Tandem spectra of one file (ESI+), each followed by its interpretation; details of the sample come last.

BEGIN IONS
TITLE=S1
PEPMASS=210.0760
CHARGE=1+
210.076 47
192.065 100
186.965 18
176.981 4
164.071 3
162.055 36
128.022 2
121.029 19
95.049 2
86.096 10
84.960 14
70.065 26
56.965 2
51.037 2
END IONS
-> The ion is C10H12NO4+. Confidence 1.00. RT 2.8 min.
Peaks: 70.065 C4H8N+; 121.029 C7H5O2+ (C3H7NO2 lost); 162.055 C9H8NO2+ (CH4O2 lost); 192.065 C10H10NO3+ (H2O lost); 210.076 precursor

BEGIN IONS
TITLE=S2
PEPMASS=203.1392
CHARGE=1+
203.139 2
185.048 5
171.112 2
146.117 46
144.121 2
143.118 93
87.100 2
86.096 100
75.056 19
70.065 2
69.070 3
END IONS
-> The ion is C9H19N2O3+. Confidence 1.00. RT 2.8 min.
Peaks: 75.056 C2H7N2O+; 86.096 C5H12N+; 143.118 C7H15N2O+ (C2H4O2 lost); 146.117 C7H16NO2+ (C2H3NO lost); 203.139 precursor

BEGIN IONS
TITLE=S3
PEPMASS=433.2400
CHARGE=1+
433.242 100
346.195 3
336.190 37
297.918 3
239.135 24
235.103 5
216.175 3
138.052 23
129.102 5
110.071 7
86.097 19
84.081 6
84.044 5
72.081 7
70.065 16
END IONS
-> C20H34N4NaO5+; most likely C20H34N4O5 as [M+Na]+. No structure assigned. Confidence 0.94. RT 3.0 min.
Possible structures for C20H34N4O5 [M+Na]+ (probability): CC(C)C(N)C(=O)NC(C(=O)N1CCCC1C(=O)N1CCCC1C(=O)O)C(C)C: 0.34; something else: 0.66
Peaks: 70.065 C4H8N+; 72.081 C4H10N+; 84.044 C4H6NO+; 84.081 C5H10N+; 86.097 C5H12N+; 110.071 C5H8N3+; 129.102 C6H13N2O+; 138.052 C5H9NNaO2+; 216.175 C15H22N+; 235.103 C7H15N4O5+; 239.135 C7H19N4O5+; 336.190 C15H27N3NaO4+ (C5H7NO lost); 433.242 precursor

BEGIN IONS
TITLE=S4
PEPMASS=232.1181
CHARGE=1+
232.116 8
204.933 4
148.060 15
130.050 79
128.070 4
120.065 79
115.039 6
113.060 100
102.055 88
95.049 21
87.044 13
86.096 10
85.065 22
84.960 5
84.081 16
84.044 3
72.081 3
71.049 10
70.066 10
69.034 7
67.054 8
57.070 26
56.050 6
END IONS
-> Level 3: related to the [M+H]+ ion of Thr-C5:0, CCCCC(=O)NC(C(=O)O)C(C)O, with +CO (+27.9949 Da). Formula C10H17NO5, [M+H]+. Treat the relationship as a lead only. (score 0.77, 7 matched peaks). RT 3.1 min.
Peaks: 56.050 C3H6N+; 57.070 C4H9+; 84.044 C4H6NO+; 85.065 C5H9O+; 102.055 C4H8NO2+; 113.060 C6H9O2+; 120.065 C4H10NO3+; 130.050 C5H8NO3+; 148.060 C5H10NO4+ (C5H8O lost); 232.116 precursor

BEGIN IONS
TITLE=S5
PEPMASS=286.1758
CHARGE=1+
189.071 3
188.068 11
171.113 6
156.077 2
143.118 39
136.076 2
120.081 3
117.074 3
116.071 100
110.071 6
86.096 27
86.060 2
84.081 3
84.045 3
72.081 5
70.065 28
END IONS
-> C13H24N3O4+; most likely C13H23N3O4 as [M+H]+. No structure assigned. Likely class: Carboxylic acids and derivatives. Confidence 0.98. RT 3.1 min.
Possible structures for C13H23N3O4 [M+H]+ (probability): Ala-Val-Pro, CC(N)C(=O)NC(C(=O)N1CCCC1C(=O)O)C(C)C: 0.51; Val-Ala-Pro, CC(NC(=O)C(N)C(C)C)C(=O)N1CCCC1C(=O)O: 0.04; CC(C)CC(N)C(=O)NCC(=O)N1CCCC1C(=O)O: 0.04; something else: 0.41
Peaks: 70.065 C4H8N+; 72.081 C4H10N+; 86.096 C5H12N+; 110.071 C5H8N3+; 116.071 C5H10NO2+; 143.118 C7H15N2O+; 171.113 C8H15N2O2+

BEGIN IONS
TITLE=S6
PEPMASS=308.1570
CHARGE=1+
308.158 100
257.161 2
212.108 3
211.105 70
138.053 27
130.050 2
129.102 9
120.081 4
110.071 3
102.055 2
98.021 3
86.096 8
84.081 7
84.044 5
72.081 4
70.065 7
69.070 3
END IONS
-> C13H23N3NaO4+; most likely C13H23N3O4 as [M+Na]+. No structure assigned. Confidence 0.94. RT 3.2 min.
Peaks: 69.070 C5H9+; 70.065 C4H8N+; 72.081 C4H10N+; 84.044 C4H6NO+; 84.081 C5H10N+; 86.096 C5H12N+; 98.021 C2H5NNaO2+; 120.081 C8H10N+; 129.102 C6H13N2O+; 138.053 C5H9NNaO2+; 211.105 C8H16N2NaO3+ (C5H7NO lost); 308.158 precursor

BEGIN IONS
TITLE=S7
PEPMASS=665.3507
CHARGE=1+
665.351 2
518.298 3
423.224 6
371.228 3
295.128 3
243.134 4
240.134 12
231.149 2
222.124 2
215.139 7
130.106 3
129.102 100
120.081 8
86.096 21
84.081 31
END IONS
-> C31H49N6O10+; most likely C31H48N6O10 as [M+H]+. No structure assigned. Likely class: Carboxylic acids and derivatives. Confidence 0.97. RT 3.2 min.
Possible structures for C31H48N6O10 [M+H]+ (probability): CCC(C)C(NC(=O)C(N)CCC(=O)O)C(=O)NC(CCC(=O)O)C(=O)NC(CCCCN)C(=O)NC(Cc1ccccc1)C(=O)O (in silico): 0.21; something else: 0.79
Peaks: 84.081 C5H10N+; 86.096 C5H12N+; 120.081 C8H10N+; 129.102 C6H13N2O+; 215.139 C10H19N2O3+; 240.134 C11H18N3O3+; 243.134 C11H19N2O4+; 665.351 precursor

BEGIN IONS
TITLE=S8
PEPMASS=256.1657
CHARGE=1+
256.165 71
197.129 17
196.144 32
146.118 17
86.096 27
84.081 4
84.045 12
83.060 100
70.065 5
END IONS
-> The ion is C12H22N3O3+. This ion alone may not settle the call. Confidence 0.97. RT 3.2 min.
Peaks: 70.065 C4H8N+; 83.060 C4H7N2+; 84.045 C4H6NO+; 86.096 C5H12N+; 146.118 C7H16NO2+; 196.144 C10H18N3O+ (C2H4O2 lost); 197.129 C10H17N2O2+ (C2H5NO lost); 256.165 precursor

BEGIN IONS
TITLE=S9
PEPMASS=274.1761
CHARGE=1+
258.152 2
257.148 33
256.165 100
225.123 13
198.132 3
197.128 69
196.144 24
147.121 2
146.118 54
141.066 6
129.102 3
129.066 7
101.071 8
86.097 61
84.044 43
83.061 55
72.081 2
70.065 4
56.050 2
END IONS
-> C12H24N3O4+; most likely C12H23N3O4 as [M+H]+. No structure assigned. Likely class: Carboxylic acids and derivatives. Confidence 1.00. RT 3.3 min.
Possible structures for C12H23N3O4 [M+H]+ (probability): COC(=O)C(CC(C)C)NC(=O)C(N)CCC(N)=O (in silico): 0.18; something else: 0.82
Peaks: 70.065 C4H8N+; 83.061 C4H7N2+; 84.044 C4H6NO+; 86.097 C5H12N+; 101.071 C4H9N2O+; 129.066 C5H9N2O2+; 141.066 C6H9N2O2+; 146.118 C7H16NO2+; 196.144 C10H18N3O+ (C2H6O3 lost); 197.128 C10H17N2O2+ (C2H7NO2 lost); 225.123 C11H17N2O3+ (CH7NO lost); 256.165 C12H22N3O3+ (H2O lost)

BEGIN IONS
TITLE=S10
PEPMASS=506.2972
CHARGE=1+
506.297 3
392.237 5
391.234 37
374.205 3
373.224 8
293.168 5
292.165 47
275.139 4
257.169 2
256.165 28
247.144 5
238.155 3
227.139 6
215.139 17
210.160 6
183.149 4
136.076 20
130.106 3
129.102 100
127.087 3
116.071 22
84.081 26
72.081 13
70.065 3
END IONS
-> C25H40N5O6+; most likely C25H39N5O6 as [M+H]+. No structure assigned. Confidence 0.99. RT 3.4 min.
Possible structures for C25H39N5O6 [M+H]+ (probability): CC(C)C(NC(=O)C(CCCCN)NC(=O)C(N)Cc1ccc(O)cc1)C(=O)N1CCCC1C(=O)O (in silico): 0.22; something else: 0.78
Peaks: 72.081 C4H10N+; 84.081 C5H10N+; 116.071 C5H10NO2+; 129.102 C6H13N2O+; 136.076 C8H10NO+; 183.149 C10H19N2O+; 210.160 C11H20N3O+; 215.139 C10H19N2O3+; 227.139 C11H19N2O3+; 247.144 C14H19N2O2+; 256.165 C12H22N3O3+; 275.139 C15H19N2O3+; 292.165 C15H22N3O3+; 373.224 C20H29N4O3+; 391.234 C20H31N4O4+; 506.297 precursor

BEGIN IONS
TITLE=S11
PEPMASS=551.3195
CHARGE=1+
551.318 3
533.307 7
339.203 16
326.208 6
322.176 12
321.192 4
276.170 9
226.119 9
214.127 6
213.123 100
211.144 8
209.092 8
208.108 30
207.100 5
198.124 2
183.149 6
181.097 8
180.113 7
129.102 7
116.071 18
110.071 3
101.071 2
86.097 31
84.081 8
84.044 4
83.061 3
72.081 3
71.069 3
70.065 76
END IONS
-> C26H43N6O7+; most likely C26H42N6O7 as [M+H]+. No structure assigned. Likely class: Polypeptides. Confidence 0.99. RT 3.4 min.
Possible structures for C26H42N6O7 [M+H]+ (probability): CC(C)CC(NC(=O)C1CCCN1C(=O)C(N)CCC(N)=O)C(=O)N1CCCC1C(=O)N1CCCC1C(=O)O (in silico): 0.08; CCC(C)C(NC(=O)C(CCC(N)=O)NC(=O)C1CCCN1)C(=O)N1CCCC1C(=O)N1CCCC1C(=O)O (in silico): 0.03; CCC(C)C(NC(=O)C1CCCN1C(=O)C(N)CCC(N)=O)C(=O)N1CCCC1C(=O)N1CCCC1C(=O)O (in silico): 0.03; something else: 0.86
Peaks: 70.065 C4H8N+; 84.044 C4H6NO+; 84.081 C5H10N+; 86.097 C5H12N+; 116.071 C5H10NO2+; 129.102 C6H13N2O+; 180.113 C9H14N3O+; 181.097 C9H13N2O2+; 183.149 C10H19N2O+; 208.108 C10H14N3O2+; 209.092 C10H13N2O3+; 211.144 C11H19N2O2+; 213.123 C10H17N2O3+; 226.119 C10H16N3O3+; 276.170 C15H22N3O2+; 322.176 C16H24N3O4+; 326.208 C16H28N3O4+; 339.203 C16H27N4O4+; 533.307 C26H41N6O6+ (H2O lost); 551.318 precursor

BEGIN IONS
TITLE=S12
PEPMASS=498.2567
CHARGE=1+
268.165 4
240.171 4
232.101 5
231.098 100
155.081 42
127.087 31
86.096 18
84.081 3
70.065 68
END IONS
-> The ion is C22H36N5O8+. Likely class: Polypeptides. Confidence 0.97. RT 3.5 min.
Peaks: 70.065 C4H8N+; 86.096 C5H12N+; 127.087 C6H11N2O+; 155.081 C7H11N2O2+; 231.098 C9H15N2O5+; 240.171 C12H22N3O2+; 268.165 C13H22N3O3+

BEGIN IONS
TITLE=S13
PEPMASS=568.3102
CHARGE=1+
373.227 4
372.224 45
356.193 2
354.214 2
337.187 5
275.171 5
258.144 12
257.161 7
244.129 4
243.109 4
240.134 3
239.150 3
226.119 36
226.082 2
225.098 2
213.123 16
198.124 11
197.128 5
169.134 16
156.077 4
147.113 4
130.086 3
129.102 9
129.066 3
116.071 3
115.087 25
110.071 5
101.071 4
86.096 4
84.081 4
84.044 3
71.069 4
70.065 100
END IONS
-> C25H42N7O8+; most likely C25H41N7O8 as [M+H]+. No structure assigned. Confidence 0.90. RT 3.5 min.
Peaks: 70.065 C4H8N+; 86.096 C5H12N+; 110.071 C5H8N3+; 115.087 C5H11N2O+; 129.102 C6H13N2O+; 147.113 C6H15N2O2+; 156.077 C6H10N3O2+; 169.134 C9H17N2O+; 197.128 C10H17N2O2+; 198.124 C9H16N3O2+; 213.123 C10H17N2O3+; 226.119 C10H16N3O3+; 257.161 C11H21N4O3+; 258.144 C11H20N3O4+; 275.171 C11H23N4O4+; 372.224 C16H30N5O5+

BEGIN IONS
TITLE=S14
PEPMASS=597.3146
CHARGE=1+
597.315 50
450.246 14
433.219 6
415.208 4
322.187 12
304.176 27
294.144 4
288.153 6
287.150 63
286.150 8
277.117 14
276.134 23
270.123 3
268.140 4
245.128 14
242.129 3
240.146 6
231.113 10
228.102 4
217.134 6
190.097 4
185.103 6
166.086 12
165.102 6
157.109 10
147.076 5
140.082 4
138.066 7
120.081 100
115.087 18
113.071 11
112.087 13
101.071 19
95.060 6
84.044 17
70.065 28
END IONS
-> C29H41N8O6+; most likely C29H40N8O6 as [M+H]+. No structure assigned. Likely class: Polypeptides. Confidence 0.91. RT 3.5 min.
Possible structures for C29H40N8O6 [M+H]+ (probability): N=C(N)NCCCC(NC(=O)C(N)Cc1ccccc1)C(=O)NC(CCC(N)=O)C(=O)NC(Cc1ccccc1)C(=O)O (in silico): 0.23; something else: 0.77
Peaks: 70.065 C4H8N+; 84.044 C4H6NO+; 95.060 C5H7N2+; 101.071 C4H9N2O+; 112.087 C5H10N3+; 113.071 C5H9N2O+; 115.087 C5H11N2O+; 120.081 C8H10N+; 138.066 C6H8N3O+; 140.082 C6H10N3O+; 147.076 C5H11N2O3+; 157.109 C6H13N4O+; 165.102 C9H13N2O+; 166.086 C9H12NO2+; 185.103 C7H13N4O2+; 190.097 C10H12N3O+; 217.134 C13H17N2O+; 231.113 C13H15N2O2+; 240.146 C10H18N5O2+; 245.128 C14H17N2O2+; 276.134 C14H18N3O3+; 322.187 C15H24N5O3+; 433.219 C20H29N6O5+; 450.246 C20H32N7O5+; 597.315 precursor

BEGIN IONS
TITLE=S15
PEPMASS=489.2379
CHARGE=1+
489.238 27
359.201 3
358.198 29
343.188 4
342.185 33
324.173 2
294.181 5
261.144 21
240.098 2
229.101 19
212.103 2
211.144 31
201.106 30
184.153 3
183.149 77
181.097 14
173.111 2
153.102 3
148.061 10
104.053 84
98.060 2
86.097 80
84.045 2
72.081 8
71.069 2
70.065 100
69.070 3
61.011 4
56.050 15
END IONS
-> C21H37N4O7S+; most likely C21H36N4O7S as [M+H]+. No structure assigned. Likely class: Polypeptides. Confidence 0.94. RT 3.5 min.
Possible structures for C21H36N4O7S [M+H]+ (probability): CSCCC(N)C(=O)N1CCCC1C(=O)NC(CC(C)C)C(=O)NC(CCC(=O)O)C(=O)O (in silico): 0.11; CCC(C)C(NC(=O)C1CCCN1C(=O)C(N)CCSC)C(=O)NC(CCC(=O)O)C(=O)O (in silico): 0.05; something else: 0.84
Peaks: 56.050 C3H6N+; 70.065 C4H8N+; 72.081 C4H10N+; 86.097 C5H12N+; 104.053 C4H10NS+; 148.061 C5H10NO4+; 181.097 C9H13N2O2+; 183.149 C10H19N2O+; 201.106 C9H17N2OS+; 211.144 C11H19N2O2+; 261.144 C11H21N2O5+; 294.181 C15H24N3O3+; 342.185 C16H28N3O3S+; 358.198 C16H28N3O6+; 489.238 precursor

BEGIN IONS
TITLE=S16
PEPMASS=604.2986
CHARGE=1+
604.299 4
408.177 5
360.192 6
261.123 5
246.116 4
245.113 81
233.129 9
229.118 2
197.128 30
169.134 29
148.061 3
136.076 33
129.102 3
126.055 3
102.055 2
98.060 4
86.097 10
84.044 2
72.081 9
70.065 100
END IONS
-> C29H42N5O9+; most likely C29H41N5O9 as [M+H]+. No structure assigned. Likely class: Polypeptides. Confidence 0.99. RT 3.6 min.
Possible structures for C29H41N5O9 [M+H]+ (probability): CC(C)C(N)C(=O)N1CCCC1C(=O)NC(Cc1ccc(O)cc1)C(=O)N1CCCC1C(=O)NC(CCC(=O)O)C(=O)O (in silico): 0.18; something else: 0.82
Peaks: 70.065 C4H8N+; 72.081 C4H10N+; 86.097 C5H12N+; 98.060 C5H8NO+; 136.076 C8H10NO+; 169.134 C9H17N2O+; 197.128 C10H17N2O2+; 233.129 C13H17N2O2+; 245.113 C10H17N2O5+; 261.123 C14H17N2O3+; 360.192 C19H26N3O4+; 408.177 C19H26N3O7+; 604.299 precursor

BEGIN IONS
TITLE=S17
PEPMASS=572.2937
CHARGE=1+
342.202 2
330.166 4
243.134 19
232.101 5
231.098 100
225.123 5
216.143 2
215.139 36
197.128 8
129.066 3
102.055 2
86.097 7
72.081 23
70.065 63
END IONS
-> C25H42N5O10+; most likely C25H41N5O10 as [M+H]+. No structure assigned. Confidence 1.00. RT 3.6 min.
Possible structures for C25H41N5O10 [M+H]+ (probability): CCC(C)C(NC(=O)C(N)CCC(=O)O)C(=O)NC(C(=O)N1CCCC1C(=O)NC(CC(=O)O)C(=O)O)C(C)C (in silico): 0.06; CC(C)CC(NC(=O)C(N)CCC(=O)O)C(=O)NC(C(=O)N1CCCC1C(=O)NC(CC(=O)O)C(=O)O)C(C)C (in silico): 0.04; something else: 0.90
Peaks: 70.065 C4H8N+; 72.081 C4H10N+; 86.097 C5H12N+; 197.128 C10H17N2O2+; 215.139 C10H19N2O3+; 225.123 C11H17N2O3+; 231.098 C9H15N2O5+; 243.134 C11H19N2O4+; 330.166 C14H24N3O6+

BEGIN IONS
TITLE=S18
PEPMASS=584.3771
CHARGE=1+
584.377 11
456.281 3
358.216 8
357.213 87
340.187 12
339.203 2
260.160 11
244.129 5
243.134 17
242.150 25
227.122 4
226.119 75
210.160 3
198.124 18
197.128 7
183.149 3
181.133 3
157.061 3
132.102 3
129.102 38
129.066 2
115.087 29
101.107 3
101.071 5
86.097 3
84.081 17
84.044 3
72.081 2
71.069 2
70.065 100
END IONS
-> C27H50N7O7+; most likely C27H49N7O7 as [M+H]+. No structure assigned. Confidence 1.00. RT 3.6 min.
Possible structures for C27H49N7O7 [M+H]+ (probability): CC(C)CC(NC(=O)C(CCC(N)=O)NC(=O)C1CCCN1C(=O)C(NC(=O)C(N)CCCCN)C(C)C)C(=O)O (in silico): 0.09; CCC(C)C(NC(=O)C(CCC(N)=O)NC(=O)C1CCCN1C(=O)C(NC(=O)C(N)CCCCN)C(C)C)C(=O)O (in silico): 0.03; something else: 0.88
Peaks: 70.065 C4H8N+; 84.081 C5H10N+; 101.071 C4H9N2O+; 115.087 C5H11N2O+; 129.102 C6H13N2O+; 197.128 C10H17N2O2+; 198.124 C9H16N3O2+; 226.119 C10H16N3O3+; 242.150 C11H20N3O3+; 243.134 C11H19N2O4+; 244.129 C10H18N3O4+; 260.160 C11H22N3O4+; 340.187 C16H26N3O5+; 357.213 C16H29N4O5+; 584.377 precursor

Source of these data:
Source given for the study: food fermentation metagenome
Acquired on: Q Exactive
Preparation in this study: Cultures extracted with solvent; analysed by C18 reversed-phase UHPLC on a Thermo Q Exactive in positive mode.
Method: C18 RP-UHPLC positive, Q Exactive
Project: cheese cultures - Jan 2018
